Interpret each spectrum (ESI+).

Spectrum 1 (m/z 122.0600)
strong (>30%): 94.0651 [C6H8N+] 122.0600 [C7H8NO+ precursor]
medium (5-30%): 55.0183 [C3H3O+] 67.0545 [C5H7+] 95.0491 [C6H7O+] 97.0075
weak (<5%): 79.0180 [C5H3O+]
Result: Composition C7H8NO+; not identified further. RT 2.9 min.

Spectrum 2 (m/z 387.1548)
strong (>30%): 269.0804 [C16H13O4+] 286.1072 [C16H16NO4+] 311.0913 [C18H15O5+] 345.1444 [C18H21N2O5+]
medium (5-30%): 95.0856 [C7H11+] 123.0443 [C7H7O2+] 137.0231 [C7H5O3+] 150.0546 [C8H8NO2+] 151.0625 152.0703 [C8H10NO2+] 192.0650 [C10H10NO3+] 193.0722 194.0807 [C10H12NO3+] 241.0856 [C15H13O3+] 310.1072 [C18H16NO4+] 328.1176 [C18H18NO5+] 387.1561 [C20H23N2O6+ precursor]
weak (<5%): 86.0965 [C5H12N+] 143.0639 176.0716
Result: Ion C20H23N2O6+, likely [M+H]+ of C20H22N2O6; structure open. RT 2.4 min.
Chance of each structure for C20H22N2O6 [M+H]+: N-Acetyldopamine dimer-1, CC(=O)NCCc1ccc2c(c1)OC(c1ccc(O)c(O)c1)C(NC(C)=O)O2: 0.29 | N-Acetyldopamine dimer-3, CC(=O)NCCc1ccc2c(c1)OC(NC(C)=O)C(c1ccc(O)c(O)c1)O2: 0.29 | not listed: 0.42

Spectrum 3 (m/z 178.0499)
strong (>30%): 94.0651 [C6H8N+] 122.0599 [C7H8NO+] 150.0549 [C8H8NO2+]
medium (5-30%): 95.0491 [C6H7O+] 132.0442 [C8H6NO+] 151.0389 [C8H7O3+] 178.0496 [C9H8NO3+ precursor]
weak (<5%): 55.0183 104.0494
Result: Composition C9H8NO3+; not identified further. RT 2.9 min.

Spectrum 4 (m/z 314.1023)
strong (>30%): 123.0440 [C7H7O2+] 192.0654 [C10H10NO3+] 269.0807 [C16H13O4+] 314.1021 [C17H16NO5+ precursor]
medium (5-30%): 135.0439 [C8H7O2+] 137.0233 [C7H5O3+] 147.0439 [C9H7O2+] 223.0757 [C15H11O2+] 241.0863 [C15H13O3+]
weak (<5%): 160.0519 195.0797 [C14H11O+] 251.0706 286.1064 [C16H16NO4+] 296.0910 [C17H14NO4+]
Result: Composition C17H16NO5+; not identified further. RT 2.9 min.

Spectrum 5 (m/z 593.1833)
strong (>30%): 189.0520 [C9H10NaO3+] 250.0810 [C11H15NaO5+•] 593.1827 [C26H34NaO14+ precursor]
medium (5-30%): 63.8988 137.0604 [C8H9O2+] 150.0549 192.0649 251.0891 [C11H16NaO5+] 273.2529 275.7130 293.7035 365.0835 [C15H18NaO9+]
weak (<5%): 72.0177
Result: Ion C26H34NaO14+, likely [M+Na]+ of C26H34O14; structure open. RT 2.8 min.
Chance of each structure for C26H34O14 [M+Na]+: COc1cc(C(=O)OCC2OC(Oc3c(OC)cc(CC(O)CO)cc3OC)C(O)C(O)C2O)cc(OC)c1O (in silico): 0.19 | not listed: 0.81

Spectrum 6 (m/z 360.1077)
strong (>30%): 123.0439 [C7H7O2+] 133.0283 [C8H5O2+] 151.0389 [C8H7O3+] 151.0627 [C8H9NO2+•] 179.0338 [C9H7O4+] 192.0653 [C10H10NO3+] 193.0731 [C10H11NO3+•] 250.0710 [C12H12NO5+]
medium (5-30%): 150.0549 [C8H8NO2+] 152.0470 152.0702 [C8H10NO2+] 164.0702 [C9H10NO2+] 169.0496 [C8H9O4+] 174.0763 [C7H12NO4+] 194.0806 [C10H12NO3+] 255.0651 [C15H11O4+] 300.0862 [C16H14NO5+] 301.0706 [C16H13O6+] 318.0977 [C16H16NO6+]
weak (<5%): 70.0654 86.0964 111.0440 128.0703 [C6H10NO2+] 215.0698
Result: Composition C18H18NO7+; not identified further. RT 2.7 min.

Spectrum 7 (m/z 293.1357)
strong (>30%): 293.1359 [C12H17N6O3+ precursor]
medium (5-30%): 139.0389 [C7H7O3+] 275.1253 [C12H15N6O2+]
weak (<5%): 70.0654 [C4H8N+] 84.0808 [C5H10N+] 86.0966 [C5H12N+] 123.0806 [C8H11O+] 193.1389 224.2186
Result: Formula C12H16N6O3 ([M+H]+), rings plus double bonds: 8. No structure assigned. RT 2.4 min.

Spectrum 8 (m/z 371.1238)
strong (>30%): 89.0597 [C4H9O2+] 133.0858
medium (5-30%): 150.0548 [C8H8NO2+] 177.1121 192.0654 [C10H10NO3+]
weak (<5%): 87.0441 [C4H7O2+]
Result: Best ion formula, uncertain: C19H19N2O6+. RT 2.5 min.

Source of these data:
Source given for the study: environmental samples
Acquired on: Q Exactive
Method: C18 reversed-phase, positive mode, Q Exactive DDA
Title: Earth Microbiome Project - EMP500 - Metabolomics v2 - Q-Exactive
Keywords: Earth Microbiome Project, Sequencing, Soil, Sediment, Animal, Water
